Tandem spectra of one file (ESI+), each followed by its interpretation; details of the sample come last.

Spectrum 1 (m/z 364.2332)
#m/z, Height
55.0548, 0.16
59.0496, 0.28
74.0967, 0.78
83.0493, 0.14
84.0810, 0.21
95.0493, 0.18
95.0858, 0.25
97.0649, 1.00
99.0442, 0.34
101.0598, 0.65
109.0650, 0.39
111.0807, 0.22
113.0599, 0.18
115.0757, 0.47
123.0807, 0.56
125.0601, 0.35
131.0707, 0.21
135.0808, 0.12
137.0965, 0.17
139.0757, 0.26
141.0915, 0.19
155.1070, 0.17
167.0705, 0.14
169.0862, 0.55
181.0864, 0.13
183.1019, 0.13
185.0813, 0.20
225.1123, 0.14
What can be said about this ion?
Peaks explained: 169.0862 C9H13O3+, 125.0601 C7H9O2+, 115.0757 C6H11O2+, 109.0650 C7H9O+, 101.0598 C5H9O2+, 97.0649 C6H9O+. The ion is C17H34NO7+. Confidence 0.96. RT = 2.5 min

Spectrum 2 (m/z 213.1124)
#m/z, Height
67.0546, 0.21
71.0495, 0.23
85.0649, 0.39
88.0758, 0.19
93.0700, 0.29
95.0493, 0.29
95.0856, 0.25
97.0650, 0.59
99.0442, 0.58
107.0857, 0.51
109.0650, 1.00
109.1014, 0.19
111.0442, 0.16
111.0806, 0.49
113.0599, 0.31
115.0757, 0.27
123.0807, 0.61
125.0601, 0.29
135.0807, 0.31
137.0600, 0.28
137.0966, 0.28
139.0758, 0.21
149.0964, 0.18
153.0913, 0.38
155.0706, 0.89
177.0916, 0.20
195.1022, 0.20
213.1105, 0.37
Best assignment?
Assigned ions: 155.0706 C8H11O3+, 109.0650 C7H9O+, 97.0650 C6H9O+. The ion is C11H17O4+. Confidence 0.98. RT = 2.5 min

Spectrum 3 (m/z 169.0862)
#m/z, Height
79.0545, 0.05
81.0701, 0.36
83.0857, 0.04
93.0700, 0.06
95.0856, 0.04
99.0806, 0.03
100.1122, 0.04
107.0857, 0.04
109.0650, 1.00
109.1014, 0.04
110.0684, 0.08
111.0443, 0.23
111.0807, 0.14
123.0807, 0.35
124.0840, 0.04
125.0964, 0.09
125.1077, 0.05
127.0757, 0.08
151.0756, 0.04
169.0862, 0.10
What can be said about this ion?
Assigned ions: 109.0650 C7H9O+, 81.0701 C6H9+. The ion is C9H13O3+. Confidence 1.00. RT = 2.5 min

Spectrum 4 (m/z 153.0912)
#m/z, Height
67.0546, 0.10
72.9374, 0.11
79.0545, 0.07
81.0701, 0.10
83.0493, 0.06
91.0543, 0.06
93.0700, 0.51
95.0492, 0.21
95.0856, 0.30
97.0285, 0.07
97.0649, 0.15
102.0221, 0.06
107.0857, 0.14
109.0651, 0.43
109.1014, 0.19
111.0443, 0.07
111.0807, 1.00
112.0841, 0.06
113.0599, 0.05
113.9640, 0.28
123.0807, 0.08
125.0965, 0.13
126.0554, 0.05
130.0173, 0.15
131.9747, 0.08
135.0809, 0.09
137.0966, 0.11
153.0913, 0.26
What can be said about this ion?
Fragments: 111.0807 C7H11O+, 109.1014 C8H13+, 109.0651 C7H9O+, 95.0856 C7H11+, 95.0492 C6H7O+, 93.0700 C7H9+. The ion is C9H13O2+. Confidence 1.00. RT = 2.6 min

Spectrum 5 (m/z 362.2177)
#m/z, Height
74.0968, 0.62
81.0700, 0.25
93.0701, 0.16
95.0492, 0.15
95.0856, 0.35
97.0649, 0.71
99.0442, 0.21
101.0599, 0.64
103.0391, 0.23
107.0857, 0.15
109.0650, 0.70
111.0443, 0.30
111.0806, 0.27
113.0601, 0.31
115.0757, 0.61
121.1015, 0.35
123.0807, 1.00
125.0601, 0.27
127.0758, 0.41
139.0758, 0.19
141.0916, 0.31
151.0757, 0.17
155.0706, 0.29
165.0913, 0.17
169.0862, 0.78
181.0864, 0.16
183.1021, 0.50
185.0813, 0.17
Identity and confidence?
Assigned ions: 183.1021 C10H15O3+, 169.0862 C9H13O3+, 115.0757 C6H11O2+, 109.0650 C7H9O+, 101.0599 C5H9O2+, 97.0649 C6H9O+. Ion formula probably C17H32NO7+. Confidence 0.80. RT = 2.6 min

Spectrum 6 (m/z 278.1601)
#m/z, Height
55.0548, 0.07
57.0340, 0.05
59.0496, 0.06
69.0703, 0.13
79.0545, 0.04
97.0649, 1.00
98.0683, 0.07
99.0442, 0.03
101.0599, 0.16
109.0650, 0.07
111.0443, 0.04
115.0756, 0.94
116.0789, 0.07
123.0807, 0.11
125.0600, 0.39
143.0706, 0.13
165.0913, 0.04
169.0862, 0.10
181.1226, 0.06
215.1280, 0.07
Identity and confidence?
Main product ions: 125.0600 C7H9O2+, 115.0756 C6H11O2+, 97.0649 C6H9O+. C12H24NO6+; most likely C12H20O6 as [M+NH4]+. No structure assigned. Confidence 0.92. RT = 2.6 min

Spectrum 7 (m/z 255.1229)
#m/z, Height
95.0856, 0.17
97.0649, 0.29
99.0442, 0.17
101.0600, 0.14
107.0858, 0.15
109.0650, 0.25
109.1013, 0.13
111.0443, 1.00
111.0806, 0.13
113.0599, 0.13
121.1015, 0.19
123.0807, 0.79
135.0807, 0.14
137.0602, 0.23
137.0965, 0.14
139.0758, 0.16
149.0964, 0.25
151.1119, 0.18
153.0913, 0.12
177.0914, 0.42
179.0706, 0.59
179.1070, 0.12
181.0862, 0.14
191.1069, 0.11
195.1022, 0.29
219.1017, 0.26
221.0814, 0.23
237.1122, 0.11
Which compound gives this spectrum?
Assigned ions: 219.1017 C13H15O3+, 195.1022 C11H15O3+, 179.0706 C10H11O3+, 177.0914 C11H13O2+, 111.0443 C6H7O2+, 97.0649 C6H9O+. The ion is C13H19O5+. Confidence 0.94. RT = 2.6 min

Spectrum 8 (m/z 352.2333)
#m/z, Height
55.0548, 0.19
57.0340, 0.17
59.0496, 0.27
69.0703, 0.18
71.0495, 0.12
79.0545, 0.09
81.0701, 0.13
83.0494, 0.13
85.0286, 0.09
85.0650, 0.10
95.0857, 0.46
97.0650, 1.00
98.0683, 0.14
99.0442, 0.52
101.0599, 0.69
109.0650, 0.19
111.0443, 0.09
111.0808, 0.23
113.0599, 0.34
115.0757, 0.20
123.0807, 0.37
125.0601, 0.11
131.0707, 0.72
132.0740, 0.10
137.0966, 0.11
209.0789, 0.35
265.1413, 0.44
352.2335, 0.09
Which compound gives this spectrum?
Peaks explained: 131.0707 C6H11O3+, 101.0599 C5H9O2+, 97.0650 C6H9O+. C16H34NO7+; most likely C16H30O7 as [M+NH4]+. No structure assigned. Class: Organooxygen compounds. Confidence 0.94. RT = 2.7 min

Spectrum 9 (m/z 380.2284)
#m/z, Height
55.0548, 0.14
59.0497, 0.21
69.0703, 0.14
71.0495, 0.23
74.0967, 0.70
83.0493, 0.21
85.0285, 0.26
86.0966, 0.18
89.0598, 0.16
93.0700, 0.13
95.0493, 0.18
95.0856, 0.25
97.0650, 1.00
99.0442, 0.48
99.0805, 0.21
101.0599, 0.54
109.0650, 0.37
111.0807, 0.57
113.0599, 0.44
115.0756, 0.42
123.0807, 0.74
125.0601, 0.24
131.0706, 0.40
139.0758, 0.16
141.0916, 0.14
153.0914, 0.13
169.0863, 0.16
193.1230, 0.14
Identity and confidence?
Main product ions: 115.0756 C6H11O2+, 113.0599 C6H9O2+, 111.0807 C7H11O+, 101.0599 C5H9O2+, 99.0442 C5H7O2+, 97.0650 C6H9O+. The ion is C17H34NO8+. Confidence 0.97. RT = 2.7 min

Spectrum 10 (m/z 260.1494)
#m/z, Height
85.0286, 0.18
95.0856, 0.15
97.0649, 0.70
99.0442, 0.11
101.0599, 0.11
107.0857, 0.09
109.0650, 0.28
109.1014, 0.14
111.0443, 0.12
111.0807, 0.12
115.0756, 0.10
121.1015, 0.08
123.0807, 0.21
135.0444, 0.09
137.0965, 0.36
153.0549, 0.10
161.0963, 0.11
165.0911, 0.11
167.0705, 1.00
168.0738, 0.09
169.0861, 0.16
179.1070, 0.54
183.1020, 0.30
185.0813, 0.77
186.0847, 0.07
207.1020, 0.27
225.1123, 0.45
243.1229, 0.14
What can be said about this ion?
Main product ions: 185.0813 C9H13O4+, 167.0705 C9H11O3+, 97.0649 C6H9O+. The ion is C12H22NO5+. Confidence 1.00. RT = 2.7 min

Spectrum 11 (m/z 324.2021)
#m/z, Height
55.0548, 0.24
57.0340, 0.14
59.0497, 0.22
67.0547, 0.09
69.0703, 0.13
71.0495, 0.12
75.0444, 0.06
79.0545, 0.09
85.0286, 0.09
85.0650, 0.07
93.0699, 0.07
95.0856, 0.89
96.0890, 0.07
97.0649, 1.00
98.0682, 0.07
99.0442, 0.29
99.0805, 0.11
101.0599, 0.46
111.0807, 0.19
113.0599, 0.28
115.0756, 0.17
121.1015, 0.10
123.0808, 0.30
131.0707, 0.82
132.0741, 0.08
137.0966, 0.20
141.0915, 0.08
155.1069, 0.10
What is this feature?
Fragment formulas: 131.0707 C6H11O3+, 97.0649 C6H9O+, 95.0856 C7H11+. C14H30NO7+; most likely C14H26O7 as [M+NH4]+. No structure assigned. Confidence 0.92. RT = 2.7 min

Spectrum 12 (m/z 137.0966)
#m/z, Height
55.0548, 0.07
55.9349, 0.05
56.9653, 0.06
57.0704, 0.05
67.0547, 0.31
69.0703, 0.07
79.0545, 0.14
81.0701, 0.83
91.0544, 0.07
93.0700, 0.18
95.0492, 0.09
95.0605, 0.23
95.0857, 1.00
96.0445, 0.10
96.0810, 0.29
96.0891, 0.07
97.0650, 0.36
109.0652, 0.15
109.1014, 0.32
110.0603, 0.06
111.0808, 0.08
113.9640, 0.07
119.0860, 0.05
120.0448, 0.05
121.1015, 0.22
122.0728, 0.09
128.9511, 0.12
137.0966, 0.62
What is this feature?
Assigned ions: 109.1014 C8H13+, 97.0650 C6H9O+, 95.0857 C7H11+, 93.0700 C7H9+, 81.0701 C6H9+, 67.0547 C5H7+. The ion is C9H13O+. Confidence 1.00. RT = 2.7 min

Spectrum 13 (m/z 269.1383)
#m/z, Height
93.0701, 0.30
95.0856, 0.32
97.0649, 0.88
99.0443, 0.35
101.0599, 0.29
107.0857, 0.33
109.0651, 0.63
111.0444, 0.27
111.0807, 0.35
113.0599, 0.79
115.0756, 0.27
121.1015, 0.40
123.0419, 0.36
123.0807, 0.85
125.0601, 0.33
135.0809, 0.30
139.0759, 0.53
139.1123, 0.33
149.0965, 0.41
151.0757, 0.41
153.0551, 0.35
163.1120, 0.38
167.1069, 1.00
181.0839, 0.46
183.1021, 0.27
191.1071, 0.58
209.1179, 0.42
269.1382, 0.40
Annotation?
Ion formula probably C14H21O5+. This ion alone may not settle the call. Confidence 0.90. RT = 2.7 min

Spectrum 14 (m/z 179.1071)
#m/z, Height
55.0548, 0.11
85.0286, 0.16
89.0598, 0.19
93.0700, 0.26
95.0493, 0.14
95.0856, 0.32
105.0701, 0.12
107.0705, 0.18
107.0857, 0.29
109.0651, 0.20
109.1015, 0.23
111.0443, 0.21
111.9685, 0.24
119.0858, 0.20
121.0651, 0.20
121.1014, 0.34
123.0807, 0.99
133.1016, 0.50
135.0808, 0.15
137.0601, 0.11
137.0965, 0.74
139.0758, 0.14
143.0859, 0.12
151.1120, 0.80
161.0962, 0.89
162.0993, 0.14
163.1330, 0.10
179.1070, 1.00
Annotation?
Fragment formulas: 161.0962 C11H13O+, 151.1120 C10H15O+. The ion is C11H15O2+. Confidence 1.00. RT = 2.7 min

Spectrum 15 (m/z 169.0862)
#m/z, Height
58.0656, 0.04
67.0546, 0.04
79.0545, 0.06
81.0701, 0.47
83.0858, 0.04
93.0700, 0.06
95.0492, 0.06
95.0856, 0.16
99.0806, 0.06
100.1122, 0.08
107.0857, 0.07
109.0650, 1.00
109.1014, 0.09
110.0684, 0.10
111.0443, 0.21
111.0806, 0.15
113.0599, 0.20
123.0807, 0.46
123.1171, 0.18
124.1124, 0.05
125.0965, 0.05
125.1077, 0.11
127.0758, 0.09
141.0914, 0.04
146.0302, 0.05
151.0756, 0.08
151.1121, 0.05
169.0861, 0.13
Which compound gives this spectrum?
Assigned ions: 109.0650 C7H9O+, 81.0701 C6H9+. The ion is C9H13O3+. Confidence 1.00. RT = 2.7 min

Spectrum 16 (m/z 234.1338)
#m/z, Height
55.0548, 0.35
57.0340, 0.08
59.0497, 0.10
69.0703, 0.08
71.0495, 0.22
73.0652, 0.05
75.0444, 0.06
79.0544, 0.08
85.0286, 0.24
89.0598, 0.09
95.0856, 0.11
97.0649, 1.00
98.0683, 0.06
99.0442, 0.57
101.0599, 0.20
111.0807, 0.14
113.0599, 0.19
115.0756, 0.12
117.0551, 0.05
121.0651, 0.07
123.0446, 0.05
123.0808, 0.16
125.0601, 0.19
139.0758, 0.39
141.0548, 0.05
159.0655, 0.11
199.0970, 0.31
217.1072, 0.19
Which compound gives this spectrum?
Fragments: 139.0758 C8H11O2+, 99.0442 C5H7O2+, 97.0649 C6H9O+, 55.0548 C4H7+. The ion is C10H20NO5+. Confidence 1.00. RT = 2.7 min

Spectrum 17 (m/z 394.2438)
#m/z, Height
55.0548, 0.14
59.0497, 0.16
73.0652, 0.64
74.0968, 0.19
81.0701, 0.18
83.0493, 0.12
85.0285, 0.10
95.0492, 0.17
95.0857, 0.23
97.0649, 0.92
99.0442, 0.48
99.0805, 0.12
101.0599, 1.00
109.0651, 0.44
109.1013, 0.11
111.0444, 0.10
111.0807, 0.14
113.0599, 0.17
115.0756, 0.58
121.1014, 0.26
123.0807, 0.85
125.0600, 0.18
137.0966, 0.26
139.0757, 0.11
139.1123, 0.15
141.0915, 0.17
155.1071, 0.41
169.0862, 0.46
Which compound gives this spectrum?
Peaks explained: 101.0599 C5H9O2+, 97.0649 C6H9O+, 73.0652 C4H9O+. The ion is C18H36NO8+. Confidence 0.99. RT = 2.7 min

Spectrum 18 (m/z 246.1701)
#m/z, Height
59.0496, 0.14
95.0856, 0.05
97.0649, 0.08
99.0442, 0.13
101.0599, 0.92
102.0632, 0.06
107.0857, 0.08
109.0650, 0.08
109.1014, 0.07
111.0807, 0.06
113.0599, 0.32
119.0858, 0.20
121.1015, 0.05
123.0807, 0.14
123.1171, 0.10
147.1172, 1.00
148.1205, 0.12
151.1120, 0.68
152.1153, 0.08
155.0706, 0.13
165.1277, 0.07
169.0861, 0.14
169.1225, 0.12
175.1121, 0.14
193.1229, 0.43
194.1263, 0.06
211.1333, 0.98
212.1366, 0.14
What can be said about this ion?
The ion is C12H24NO4+. Confidence 1.00. RT = 2.7 min

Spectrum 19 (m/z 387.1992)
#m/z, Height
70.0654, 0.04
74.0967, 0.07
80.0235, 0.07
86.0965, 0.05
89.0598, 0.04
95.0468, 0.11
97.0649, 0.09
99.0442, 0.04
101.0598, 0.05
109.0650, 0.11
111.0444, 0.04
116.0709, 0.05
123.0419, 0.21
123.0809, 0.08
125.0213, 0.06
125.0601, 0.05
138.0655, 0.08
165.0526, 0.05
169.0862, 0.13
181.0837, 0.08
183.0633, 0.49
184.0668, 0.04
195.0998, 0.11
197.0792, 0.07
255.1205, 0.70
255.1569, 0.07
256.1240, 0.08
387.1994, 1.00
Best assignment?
Peaks explained: 255.1205 C11H20NaO5+, 195.0998 C9H16NaO3+, 183.0633 C7H12NaO4+, 169.0862 C9H13O3+, 123.0419 C5H8NaO2+, 109.0650 C7H9O+. C17H32NaO8+; most likely C17H32O8 as [M+Na]+. No structure assigned. Confidence 0.96. RT = 2.8 min

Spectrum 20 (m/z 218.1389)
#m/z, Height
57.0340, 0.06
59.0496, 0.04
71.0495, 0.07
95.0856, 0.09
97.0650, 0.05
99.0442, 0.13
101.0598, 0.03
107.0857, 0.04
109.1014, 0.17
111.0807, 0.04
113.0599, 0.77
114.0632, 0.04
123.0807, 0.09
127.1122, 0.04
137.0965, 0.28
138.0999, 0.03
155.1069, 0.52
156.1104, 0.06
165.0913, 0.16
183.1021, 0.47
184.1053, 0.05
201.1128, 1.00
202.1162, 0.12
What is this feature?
Main product ions: 201.1128 C10H17O4+, 155.1069 C9H15O2+, 113.0599 C6H9O2+. The ion is C10H20NO4+. Confidence 1.00. RT = 2.8 min

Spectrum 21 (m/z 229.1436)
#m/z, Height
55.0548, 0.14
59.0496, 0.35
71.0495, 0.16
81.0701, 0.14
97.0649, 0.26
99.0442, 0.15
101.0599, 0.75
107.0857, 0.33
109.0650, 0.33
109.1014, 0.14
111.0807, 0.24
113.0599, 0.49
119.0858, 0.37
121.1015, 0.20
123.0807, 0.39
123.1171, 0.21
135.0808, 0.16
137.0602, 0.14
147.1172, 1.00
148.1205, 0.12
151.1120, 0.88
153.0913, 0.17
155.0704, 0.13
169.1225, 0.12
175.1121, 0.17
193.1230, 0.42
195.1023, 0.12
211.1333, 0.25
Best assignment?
Fragment formulas: 151.1120 C10H15O+, 147.1172 C11H15+, 113.0599 C6H9O2+, 101.0599 C5H9O2+. C12H21O4+; most likely C12H20O4 as [M+H]+. No structure assigned. Confidence 0.96. RT = 2.8 min

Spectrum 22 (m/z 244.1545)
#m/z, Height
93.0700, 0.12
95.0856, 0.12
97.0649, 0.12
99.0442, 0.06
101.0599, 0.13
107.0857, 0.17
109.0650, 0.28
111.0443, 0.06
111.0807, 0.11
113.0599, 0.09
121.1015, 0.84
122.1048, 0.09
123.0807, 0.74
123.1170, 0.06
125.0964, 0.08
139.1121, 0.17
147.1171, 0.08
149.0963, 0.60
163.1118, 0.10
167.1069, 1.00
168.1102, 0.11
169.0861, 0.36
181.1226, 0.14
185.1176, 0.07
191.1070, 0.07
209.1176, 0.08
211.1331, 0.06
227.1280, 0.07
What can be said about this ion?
Peaks explained: 169.0861 C9H13O3+, 167.1069 C10H15O2+, 149.0963 C10H13O+. The ion is C12H22NO4+. Confidence 1.00. RT = 2.8 min

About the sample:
Sample origin: Mus musculus
Mass spectrometer: Q Exactive
Material: feces
Treatment: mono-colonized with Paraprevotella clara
Data set: Mono-Colonized GF Reporter Mice
